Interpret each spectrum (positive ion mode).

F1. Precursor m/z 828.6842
65.922 <3> 71.990 <3> 95.133 <4> 184.073 <100>(C5H15NO4P+) 216.931 <4> 235.828 <3> 259.943 <4> 408.830 <4>
426.869 <4> 476.028 <4>
-> Lipid: PC O-40:2 (C48H94NO7P, [M+H]+). Only the total of carbons and double bonds is known.

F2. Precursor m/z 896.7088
70.023 <2> 86.096 <3> 120.966 <4> 184.073 <100>(C5H15NO4P+) 201.823 <3> 207.998 <43> 235.803 <2> 418.338 <3>
890.352 <3>
-> Level 3: PC 44:3 | C52H98NO8P | [M+H]+. Sum composition; the individual chains are not resolved.

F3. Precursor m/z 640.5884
87.086 <9> 102.989 <9> 117.940 <9> 173.159 <10> 192.975 <10> 232.197 <11> 339.289 <100>(C21H39O3+) 340.290 <11>
341.306 <85>(C21H41O3+) 407.725 <10> 549.015 <11> 551.046 <11> 605.551 <87>(C39H73O4+ loss of H2O + NH3) 616.599 <11>
-> DG 18:0_18:1, C39H74O5, [M+NH4]+; diacylglycerol by its class-specific fragments.

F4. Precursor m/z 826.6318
93.070 <6>(C7H9+) 100.005 <6> 101.125 <6> 397.369 <80>(C25H49O3+) 539.413 <8> 621.839 <7> 685.611 <100>(C45H81O4+) 766.183 <7>
802.715 <8>
-> phosphatidylethanolamine; PE 42:3; C47H88NO8P; [M+H]+.

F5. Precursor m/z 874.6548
71.086 <4>(C5H11+) 97.101 <3> 111.117 <4> 239.146 <3> 247.314 <3> 265.253 <3> 339.285 <3> 547.160 <4>
689.537 <5> 689.645 <100>(C45H85O4+)
-> [M+H]+ of PS 42:1, C48H92NO10P (rule-based lipid annotation).

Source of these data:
Source: Homo sapiens
Mass spectrometer: Thermo Q Exactive Orbitrap
Sample: method: positive polarity, reversed-phase C18; extract: butanol-methanol (1:1); strain: LNCaP AI; material: LNCaP AI cells; chromatography: Reversed phase; Acquity CSH C18 (100 x 2.1mm, 1.7um)
Dataset: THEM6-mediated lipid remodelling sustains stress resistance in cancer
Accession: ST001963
